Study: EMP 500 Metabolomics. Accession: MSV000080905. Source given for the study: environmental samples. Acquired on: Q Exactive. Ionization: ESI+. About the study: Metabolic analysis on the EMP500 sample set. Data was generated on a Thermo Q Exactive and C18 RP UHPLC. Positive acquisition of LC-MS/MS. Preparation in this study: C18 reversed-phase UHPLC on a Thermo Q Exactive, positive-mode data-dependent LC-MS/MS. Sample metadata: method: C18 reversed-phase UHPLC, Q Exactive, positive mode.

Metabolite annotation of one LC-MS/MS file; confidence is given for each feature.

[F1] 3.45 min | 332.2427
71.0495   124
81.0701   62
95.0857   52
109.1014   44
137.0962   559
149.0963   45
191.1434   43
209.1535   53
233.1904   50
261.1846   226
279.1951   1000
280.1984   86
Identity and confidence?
Ion C17H34NO5+, likely [M+NH4]+ of C17H30O5; structure open. Confidence 0.99.
Peaks: 71.0495: C4H7O+; 81.0701: C6H9+; 95.0857: C7H11+; 109.1014: C8H13+; 137.0962: C9H13O+; 149.0963: C10H13O+; 233.1904: C16H25O+ (CH9NO4 lost); 261.1846: C17H25O2+ (H9NO3 lost); 279.1951: C17H27O3+ (2 H2O + NH3 lost)

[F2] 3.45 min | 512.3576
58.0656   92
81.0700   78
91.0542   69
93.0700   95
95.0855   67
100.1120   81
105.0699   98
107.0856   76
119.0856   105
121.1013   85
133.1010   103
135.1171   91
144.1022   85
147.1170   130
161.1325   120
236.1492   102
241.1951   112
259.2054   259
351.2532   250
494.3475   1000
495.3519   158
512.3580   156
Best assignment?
Ion C28H50NO7+, likely [M+H]+ of C28H49NO7; structure open. Confidence 0.88.
Peaks: 58.0656: C3H8N+; 81.0700: C6H9+; 91.0542: C7H7+; 93.0700: C7H9+; 95.0855: C7H11+; 100.1120: C6H14N+; 105.0699: C8H9+; 107.0856: C8H11+; 119.0856: C9H11+; 121.1013: C9H13+; 133.1010: C10H13+; 135.1171: C10H15+; 144.1022: C7H14NO2+; 147.1170: C11H15+; 161.1325: C12H17+; 236.1492: C10H22NO5+; 241.1951: C18H25+; 259.2054: C18H27O+; 351.2532: C21H35O4+; 494.3475: C28H48NO6+ (H2O lost); 512.3580: precursor

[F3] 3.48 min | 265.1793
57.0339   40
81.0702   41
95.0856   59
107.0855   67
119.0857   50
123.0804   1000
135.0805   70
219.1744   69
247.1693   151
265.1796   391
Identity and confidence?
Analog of 1,2-Dihydro-alpha-santonin (CC1=C2C3OC(=O)C(C)C3CCC2(C)CCC1=O); mass difference +16.0313, +CH4. That gives C16H24O3 ([M+H]+). The link is tentative.
Peaks: 81.0702: C6H9+; 95.0856: C7H11+; 107.0855: C8H11+; 119.0857: C9H11+; 123.0804: C8H11O+; 135.0805: C9H11O+; 219.1744: C15H23O+ (CH2O2 lost); 247.1693: C16H23O2+ (H2O lost); 265.1796: precursor

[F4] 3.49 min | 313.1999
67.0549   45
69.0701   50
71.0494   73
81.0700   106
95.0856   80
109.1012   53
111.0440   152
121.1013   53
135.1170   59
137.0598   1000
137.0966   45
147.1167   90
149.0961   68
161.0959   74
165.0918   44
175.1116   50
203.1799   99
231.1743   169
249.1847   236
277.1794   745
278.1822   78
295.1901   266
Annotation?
Ion formula C17H29O5+; adduct and structure open. Confidence 0.99.
Peaks: 67.0549: C5H7+; 69.0701: C5H9+; 71.0494: C4H7O+; 81.0700: C6H9+; 95.0856: C7H11+; 109.1012: C8H13+; 111.0440: C6H7O2+; 121.1013: C9H13+; 135.1170: C10H15+; 137.0598: C8H9O2+; 137.0966: C9H13O+; 147.1167: C11H15+; 149.0961: C10H13O+; 161.0959: C11H13O+; 165.0918: C10H13O2+; 203.1799: C15H23+; 231.1743: C16H23O+ (CH6O4 lost); 249.1847: C16H25O2+ (CH2O2 + H2O lost); 277.1794: C17H25O3+ (2 H2O lost); 295.1901: C17H27O4+ (H2O lost)

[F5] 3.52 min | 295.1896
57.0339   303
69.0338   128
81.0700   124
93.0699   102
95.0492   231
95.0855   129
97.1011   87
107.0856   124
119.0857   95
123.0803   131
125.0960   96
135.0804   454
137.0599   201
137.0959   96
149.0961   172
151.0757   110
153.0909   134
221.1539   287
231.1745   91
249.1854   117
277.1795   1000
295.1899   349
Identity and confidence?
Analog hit: FA 18:2;O3 | [M+H-2H2O]+ | delta +1.9793 | +O -CH2. That gives C17H27O4+. Treat the relationship as a lead only. May be an in-source fragment of F4.
Peaks: 57.0339: C3H5O+; 69.0338: C4H5O+; 81.0700: C6H9+; 93.0699: C7H9+; 95.0492: C6H7O+; 95.0855: C7H11+; 97.1011: C7H13+; 107.0856: C8H11+; 119.0857: C9H11+; 123.0803: C8H11O+; 125.0960: C8H13O+; 135.0804: C9H11O+; 137.0599: C8H9O2+; 137.0959: C9H13O+; 149.0961: C10H13O+; 151.0757: C9H11O2+; 153.0909: C9H13O2+; 231.1745: C16H23O+ (CH2O2 + H2O lost); 249.1854: C16H25O2+ (CH2O2 lost); 277.1795: C17H25O3+ (H2O lost); 295.1899: precursor

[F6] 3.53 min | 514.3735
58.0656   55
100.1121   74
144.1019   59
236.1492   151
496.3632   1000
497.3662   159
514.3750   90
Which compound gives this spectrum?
Best ion formula, uncertain: C28H52NO7+. Confidence 0.60.
Peaks: 58.0656: C3H8N+; 100.1121: C6H14N+; 144.1019: C7H14NO2+; 236.1492: C10H22NO5+; 496.3632: C28H50NO6+ (H2O lost); 514.3750: precursor

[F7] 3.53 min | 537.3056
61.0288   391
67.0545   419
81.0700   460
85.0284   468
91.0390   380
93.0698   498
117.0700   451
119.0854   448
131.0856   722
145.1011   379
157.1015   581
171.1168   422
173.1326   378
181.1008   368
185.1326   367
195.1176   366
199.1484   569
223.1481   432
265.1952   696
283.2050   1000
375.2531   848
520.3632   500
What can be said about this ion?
Ion formula C29H45O9+; adduct and structure open. Confidence 0.99.
Peaks: 61.0288: C2H5O2+; 67.0545: C5H7+; 81.0700: C6H9+; 85.0284: C4H5O2+; 91.0390: C3H7O3+; 93.0698: C7H9+; 117.0700: C9H9+; 119.0854: C9H11+; 131.0856: C10H11+; 145.1011: C11H13+; 157.1015: C12H13+; 171.1168: C13H15+; 173.1326: C13H17+; 181.1008: C14H13+; 185.1326: C14H17+; 195.1176: C15H15+; 199.1484: C15H19+; 223.1481: C17H19+; 265.1952: C20H25+; 283.2050: C20H27O+; 375.2531: C23H35O4+

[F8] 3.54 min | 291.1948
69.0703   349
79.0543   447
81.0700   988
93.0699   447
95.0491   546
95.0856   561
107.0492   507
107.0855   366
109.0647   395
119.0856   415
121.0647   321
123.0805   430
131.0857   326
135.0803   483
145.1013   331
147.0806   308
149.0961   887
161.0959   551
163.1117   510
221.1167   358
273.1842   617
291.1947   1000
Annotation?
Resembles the [M+H-H2O]+ spectrum of FA 18:3;O2 (m/z 293.2111); the precursor differs by -H2. Ion formula C18H27O3+. The formula is firmer than the structure.
Peaks: 69.0703: C5H9+; 79.0543: C6H7+; 81.0700: C6H9+; 93.0699: C7H9+; 95.0491: C6H7O+; 95.0856: C7H11+; 107.0492: C7H7O+; 107.0855: C8H11+; 109.0647: C7H9O+; 119.0856: C9H11+; 121.0647: C8H9O+; 123.0805: C8H11O+; 131.0857: C10H11+; 135.0803: C9H11O+; 145.1013: C11H13+; 147.0806: C10H11O+; 149.0961: C10H13O+; 161.0959: C11H13O+; 163.1117: C11H15O+; 221.1167: C13H17O3+ (C5H10 lost); 273.1842: C18H25O2+ (H2O lost); 291.1947: precursor

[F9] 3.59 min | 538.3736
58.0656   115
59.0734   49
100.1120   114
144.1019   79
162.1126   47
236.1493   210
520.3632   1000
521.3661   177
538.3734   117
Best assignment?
Best formula C30H51NO7 as [M+H]+; not identified further.
Peaks: 58.0656: C3H8N+; 100.1120: C6H14N+; 144.1019: C7H14NO2+; 162.1126: C7H16NO3+; 236.1493: C10H22NO5+; 520.3632: C30H50NO6+ (H2O lost); 538.3734: precursor

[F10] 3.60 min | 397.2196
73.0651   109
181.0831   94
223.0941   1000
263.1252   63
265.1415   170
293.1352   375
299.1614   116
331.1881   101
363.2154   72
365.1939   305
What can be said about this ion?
Ion C19H34NaO7+, likely [M+Na]+ of C19H34O7; structure open. Confidence 0.93.
Peaks: 73.0651: C4H9O+; 181.0831: C8H14NaO3+; 223.0941: C10H16NaO4+; 263.1252: C13H20NaO4+; 265.1415: C13H22NaO4+; 293.1352: C14H22NaO5+; 365.1939: C18H30NaO6+ (CH4O lost)

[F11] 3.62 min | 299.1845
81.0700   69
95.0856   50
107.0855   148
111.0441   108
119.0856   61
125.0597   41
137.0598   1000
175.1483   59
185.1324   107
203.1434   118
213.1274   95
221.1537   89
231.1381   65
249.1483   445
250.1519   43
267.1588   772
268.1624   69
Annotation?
Ion C16H27O5+, likely [M+H]+ of C16H26O5; structure open. Confidence 0.97.
Candidates for C16H26O5 [M+H]+, with the chance of each: 9-(2-methoxy-3,4-dimethyl-5-oxofuran-2-yl)nonanoic acid, COC1(CCCCCCCCC(=O)O)OC(=O)C(C)=C1C (in silico): 0.13; not listed: 0.87
Peaks: 81.0700: C6H9+; 95.0856: C7H11+; 107.0855: C8H11+; 111.0441: C6H7O2+; 119.0856: C9H11+; 125.0597: C7H9O2+; 137.0598: C8H9O2+; 175.1483: C13H19+; 185.1324: C14H17+; 203.1434: C14H19O+ (C2H8O4 lost); 213.1274: C15H17O+ (CH10O4 lost); 221.1537: C14H21O2+ (C2H6O3 lost); 231.1381: C15H19O2+ (CH8O3 lost); 249.1483: C15H21O3+ (CH6O2 lost); 267.1588: C15H23O4+ (CH4O lost)

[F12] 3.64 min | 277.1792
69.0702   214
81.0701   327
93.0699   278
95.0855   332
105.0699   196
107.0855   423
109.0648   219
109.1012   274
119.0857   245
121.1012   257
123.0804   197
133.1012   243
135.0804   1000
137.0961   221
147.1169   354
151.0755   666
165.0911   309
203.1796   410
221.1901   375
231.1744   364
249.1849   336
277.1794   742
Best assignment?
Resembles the [M+H-H2O]+ spectrum of FA 18:4;O (m/z 275.2006); the precursor differs by +O -CH2. That gives C17H25O3+. The scaffold is a hypothesis.
Peaks: 69.0702: C5H9+; 81.0701: C6H9+; 93.0699: C7H9+; 95.0855: C7H11+; 105.0699: C8H9+; 107.0855: C8H11+; 109.0648: C7H9O+; 109.1012: C8H13+; 119.0857: C9H11+; 121.1012: C9H13+; 123.0804: C8H11O+; 133.1012: C10H13+; 135.0804: C9H11O+; 137.0961: C9H13O+; 147.1169: C11H15+; 151.0755: C9H11O2+; 165.0911: C10H13O2+; 231.1744: C16H23O+ (CH2O2 lost); 277.1794: precursor

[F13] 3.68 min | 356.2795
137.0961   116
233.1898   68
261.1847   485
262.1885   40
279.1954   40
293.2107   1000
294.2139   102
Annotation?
Ion C20H38NO4+, likely [M+NH4]+ of C20H34O4; structure open. Confidence 0.95.
Peaks: 137.0961: C9H13O+; 261.1847: C17H25O2+ (C3H13NO2 lost); 279.1954: C17H27O3+ (C3H11NO lost); 293.2107: C18H29O3+ (C2H9NO lost)

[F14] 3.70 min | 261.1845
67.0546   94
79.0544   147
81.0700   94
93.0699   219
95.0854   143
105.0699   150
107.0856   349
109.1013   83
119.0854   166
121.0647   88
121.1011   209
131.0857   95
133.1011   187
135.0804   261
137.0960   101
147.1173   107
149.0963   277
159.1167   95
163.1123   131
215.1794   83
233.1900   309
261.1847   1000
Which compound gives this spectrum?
Ion formula C17H25O2+; adduct and structure open. Confidence 1.00.
Peaks: 67.0546: C5H7+; 79.0544: C6H7+; 81.0700: C6H9+; 93.0699: C7H9+; 95.0854: C7H11+; 105.0699: C8H9+; 107.0856: C8H11+; 109.1013: C8H13+; 119.0854: C9H11+; 121.0647: C8H9O+; 121.1011: C9H13+; 131.0857: C10H11+; 133.1011: C10H13+; 135.0804: C9H11O+; 137.0960: C9H13O+; 147.1173: C11H15+; 149.0963: C10H13O+; 159.1167: C12H15+; 163.1123: C11H15O+ (C6H10O lost); 215.1794: C16H23+ (CH2O2 lost); 233.1900: C16H25O+ (CO lost); 261.1847: precursor

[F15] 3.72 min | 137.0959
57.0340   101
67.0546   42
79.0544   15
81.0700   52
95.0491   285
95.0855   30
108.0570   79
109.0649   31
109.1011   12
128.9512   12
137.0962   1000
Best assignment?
Ion formula C9H13O+; adduct and structure open. Confidence 1.00.
Peaks: 57.0340: C3H5O+ (C6H8 lost); 67.0546: C5H7+ (C4H6O lost); 79.0544: C6H7+ (C3H6O lost); 81.0700: C6H9+ (C3H4O lost); 95.0491: C6H7O+ (C3H6 lost); 95.0855: C7H11+ (C2H2O lost); 108.0570: C7H8O+•; 109.0649: C7H9O+ (C2H4 lost); 109.1011: C8H13+ (CO lost); 137.0962: precursor

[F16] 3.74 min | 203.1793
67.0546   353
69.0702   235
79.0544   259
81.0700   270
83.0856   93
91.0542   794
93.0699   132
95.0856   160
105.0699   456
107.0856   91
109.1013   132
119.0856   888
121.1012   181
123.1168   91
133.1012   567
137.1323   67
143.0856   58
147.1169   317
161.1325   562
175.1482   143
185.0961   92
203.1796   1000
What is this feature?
Ion formula C15H23+; adduct and structure open. Confidence 1.00.
Peaks: 67.0546: C5H7+; 69.0702: C5H9+; 79.0544: C6H7+; 81.0700: C6H9+; 83.0856: C6H11+; 91.0542: C7H7+; 93.0699: C7H9+; 95.0856: C7H11+; 105.0699: C8H9+ (C7H14 lost); 107.0856: C8H11+ (C7H12 lost); 109.1013: C8H13+ (C7H10 lost); 119.0856: C9H11+ (C6H12 lost); 121.1012: C9H13+ (C6H10 lost); 123.1168: C9H15+ (C6H8 lost); 133.1012: C10H13+ (C5H10 lost); 137.1323: C10H17+ (C5H6 lost); 147.1169: C11H15+ (C4H8 lost); 161.1325: C12H17+ (C3H6 lost); 175.1482: C13H19+ (C2H4 lost); 203.1796: precursor

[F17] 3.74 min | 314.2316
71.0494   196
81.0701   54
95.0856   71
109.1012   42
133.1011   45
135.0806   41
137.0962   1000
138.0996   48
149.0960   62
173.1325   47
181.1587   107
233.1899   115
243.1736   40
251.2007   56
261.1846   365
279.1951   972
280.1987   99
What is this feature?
Ion C17H32NO4+, likely [M+NH4]+ of C17H28O4; structure open. Confidence 0.99.
Peaks: 71.0494: C4H7O+; 81.0701: C6H9+; 95.0856: C7H11+; 109.1012: C8H13+; 133.1011: C10H13+; 135.0806: C9H11O+; 137.0962: C9H13O+; 149.0960: C10H13O+; 181.1587: C12H21O+; 233.1899: C16H25O+ (CH7NO3 lost); 243.1736: C17H23O+ (H9NO3 lost); 251.2007: C16H27O2+ (CH5NO2 lost); 261.1846: C17H25O2+ (2 H2O + NH3 lost); 279.1951: C17H27O3+ (H2O + NH3 lost)

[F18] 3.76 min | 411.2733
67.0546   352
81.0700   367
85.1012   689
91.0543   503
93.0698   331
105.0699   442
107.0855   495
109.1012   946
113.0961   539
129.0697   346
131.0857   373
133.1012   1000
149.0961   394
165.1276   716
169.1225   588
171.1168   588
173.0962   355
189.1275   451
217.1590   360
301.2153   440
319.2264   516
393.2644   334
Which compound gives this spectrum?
Ion formula C23H39O6+; adduct and structure open. This ion alone may not settle the call. Confidence 0.93.
Peaks: 67.0546: C5H7+; 81.0700: C6H9+; 85.1012: C6H13+; 91.0543: C7H7+; 93.0698: C7H9+; 105.0699: C8H9+; 107.0855: C8H11+; 109.1012: C8H13+; 113.0961: C7H13O+; 129.0697: C10H9+; 131.0857: C10H11+; 133.1012: C10H13+; 149.0961: C10H13O+; 165.1276: C11H17O+; 169.1225: C10H17O2+; 171.1168: C13H15+; 173.0962: C12H13O+; 189.1275: C13H17O+; 217.1590: C15H21O+; 301.2153: C20H29O2+; 319.2264: C20H31O3+ (C3H8O3 lost); 393.2644: C23H37O5+ (H2O lost)

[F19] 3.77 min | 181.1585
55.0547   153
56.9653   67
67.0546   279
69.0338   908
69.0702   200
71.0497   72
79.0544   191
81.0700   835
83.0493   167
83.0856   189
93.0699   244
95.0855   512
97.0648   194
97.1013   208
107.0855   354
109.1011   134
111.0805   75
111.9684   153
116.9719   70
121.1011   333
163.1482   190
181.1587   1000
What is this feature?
Ion formula C12H21O+; adduct and structure open. Confidence 1.00.
Peaks: 55.0547: C4H7+; 67.0546: C5H7+; 69.0338: C4H5O+; 69.0702: C5H9+; 71.0497: C4H7O+; 79.0544: C6H7+; 81.0700: C6H9+; 83.0493: C5H7O+ (C7H14 lost); 83.0856: C6H11+ (C6H10O lost); 93.0699: C7H9+ (C5H12O lost); 95.0855: C7H11+ (C5H10O lost); 97.0648: C6H9O+ (C6H12 lost); 97.1013: C7H13+ (C5H8O lost); 107.0855: C8H11+ (C4H10O lost); 109.1011: C8H13+ (C4H8O lost); 111.0805: C7H11O+ (C5H10 lost); 121.1011: C9H13+ (C3H8O lost); 163.1482: C12H19+ (H2O lost); 181.1587: precursor

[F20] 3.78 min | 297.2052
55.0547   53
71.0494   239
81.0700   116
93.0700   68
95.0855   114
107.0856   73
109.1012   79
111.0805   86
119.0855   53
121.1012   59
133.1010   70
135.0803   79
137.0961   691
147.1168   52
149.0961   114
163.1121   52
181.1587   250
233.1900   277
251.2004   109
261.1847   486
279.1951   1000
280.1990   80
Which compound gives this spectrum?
Ion formula C17H29O4+; adduct and structure open. Confidence 0.99.
Peaks: 55.0547: C4H7+; 71.0494: C4H7O+; 81.0700: C6H9+; 93.0700: C7H9+; 95.0855: C7H11+; 107.0856: C8H11+; 109.1012: C8H13+; 111.0805: C7H11O+; 119.0855: C9H11+; 121.1012: C9H13+; 133.1010: C10H13+; 135.0803: C9H11O+; 137.0961: C9H13O+; 147.1168: C11H15+; 149.0961: C10H13O+; 163.1121: C11H15O+; 181.1587: C12H21O+; 233.1900: C16H25O+ (CH2O2 + H2O lost); 251.2004: C16H27O2+ (CH2O2 lost); 261.1847: C17H25O2+ (2 H2O lost); 279.1951: C17H27O3+ (H2O lost)

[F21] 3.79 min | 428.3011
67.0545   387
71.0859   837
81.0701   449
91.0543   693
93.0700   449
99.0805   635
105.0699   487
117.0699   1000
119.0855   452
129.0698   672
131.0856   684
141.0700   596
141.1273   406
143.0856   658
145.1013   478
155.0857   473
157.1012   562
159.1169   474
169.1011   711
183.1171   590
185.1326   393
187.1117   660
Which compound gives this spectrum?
Ion C23H42NO6+, likely [M+NH4]+ of C23H38O6; structure open. Confidence 0.95.
Peaks: 67.0545: C5H7+; 71.0859: C5H11+; 81.0701: C6H9+; 91.0543: C7H7+; 93.0700: C7H9+; 99.0805: C6H11O+; 105.0699: C8H9+; 117.0699: C9H9+; 119.0855: C9H11+; 129.0698: C10H9+; 131.0856: C10H11+; 141.0700: C11H9+; 141.1273: C9H17O+; 143.0856: C11H11+; 145.1013: C11H13+; 155.0857: C12H11+; 157.1012: C12H13+; 159.1169: C12H15+; 169.1011: C13H13+; 183.1171: C14H15+; 185.1326: C14H17+; 187.1117: C13H15O+

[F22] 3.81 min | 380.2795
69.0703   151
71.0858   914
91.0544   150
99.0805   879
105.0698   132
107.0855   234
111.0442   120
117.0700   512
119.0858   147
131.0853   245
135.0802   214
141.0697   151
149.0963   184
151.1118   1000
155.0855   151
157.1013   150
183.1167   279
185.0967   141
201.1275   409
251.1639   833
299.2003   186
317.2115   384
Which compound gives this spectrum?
Ion formula C22H38NO4+; adduct and structure open. Confidence 0.96.
Peaks: 69.0703: C5H9+; 71.0858: C5H11+; 91.0544: C7H7+; 99.0805: C6H11O+; 105.0698: C8H9+; 107.0855: C8H11+; 111.0442: C6H7O2+; 117.0700: C9H9+; 119.0858: C9H11+; 131.0853: C10H11+; 135.0802: C9H11O+; 141.0697: C11H9+; 149.0963: C10H13O+; 151.1118: C10H15O+; 155.0855: C12H11+; 157.1013: C12H13+; 183.1167: C14H15+; 185.0967: C13H13O+; 201.1275: C14H17O+; 251.1639: C15H23O3+; 299.2003: C20H27O2+ (C2H11NO2 lost); 317.2115: C20H29O3+ (C2H9NO lost)

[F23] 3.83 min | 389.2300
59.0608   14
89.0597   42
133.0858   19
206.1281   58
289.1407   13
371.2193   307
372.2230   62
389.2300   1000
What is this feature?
Ion C21H34NaO5+, likely [M+Na]+ of C21H34O5; structure open. Confidence 0.97.
Candidates for C21H34O5 [M+Na]+, with the chance of each: Arbaprostil, CCCCCC(C)(O)C=CC1C(O)CC(=O)C1CC=CCCCC(=O)O: 0.42; BCA 1, CC(CO)CCCC(C)C1=CCC(C)(O)C1CC1=C(O)C(O)CCC1=O: 0.08; not listed: 0.50
Peaks: 289.1407: C15H22NaO4+; 371.2193: C21H32NaO4+ (H2O lost); 389.2300: precursor

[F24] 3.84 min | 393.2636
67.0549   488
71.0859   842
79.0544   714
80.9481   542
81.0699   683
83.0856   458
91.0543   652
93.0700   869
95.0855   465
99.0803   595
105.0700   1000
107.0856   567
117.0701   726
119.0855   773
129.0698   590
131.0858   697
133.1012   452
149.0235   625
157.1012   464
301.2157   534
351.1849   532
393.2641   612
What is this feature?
Ion formula C23H37O5+; adduct and structure open. Confidence 1.00.
Peaks: 67.0549: C5H7+; 71.0859: C5H11+; 79.0544: C6H7+; 81.0699: C6H9+; 83.0856: C6H11+; 91.0543: C7H7+; 93.0700: C7H9+; 95.0855: C7H11+; 99.0803: C6H11O+; 105.0700: C8H9+; 107.0856: C8H11+; 117.0701: C9H9+; 119.0855: C9H11+; 129.0698: C10H9+; 131.0858: C10H11+; 133.1012: C10H13+; 149.0235: C8H5O3+; 157.1012: C12H13+; 301.2157: C20H29O2+ (C3H8O3 lost); 393.2641: precursor

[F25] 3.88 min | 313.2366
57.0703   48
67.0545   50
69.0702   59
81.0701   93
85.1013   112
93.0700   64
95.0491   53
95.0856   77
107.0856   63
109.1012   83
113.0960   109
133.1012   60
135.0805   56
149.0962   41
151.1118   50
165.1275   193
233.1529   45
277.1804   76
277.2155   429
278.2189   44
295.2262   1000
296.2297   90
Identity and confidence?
Ion C18H33O4+, likely [M+H]+ of C18H32O4; structure open. Confidence 0.90.
Peaks: 57.0703: C4H9+; 67.0545: C5H7+; 69.0702: C5H9+; 81.0701: C6H9+; 85.1013: C6H13+; 93.0700: C7H9+; 95.0491: C6H7O+; 95.0856: C7H11+; 107.0856: C8H11+; 109.1012: C8H13+; 113.0960: C7H13O+; 133.1012: C10H13+; 135.0805: C9H11O+; 149.0962: C10H13O+; 151.1118: C10H15O+; 165.1275: C11H17O+; 233.1529: C15H21O2+ (C3H12O2 lost); 277.2155: C18H29O2+ (2 H2O lost); 295.2262: C18H31O3+ (H2O lost)
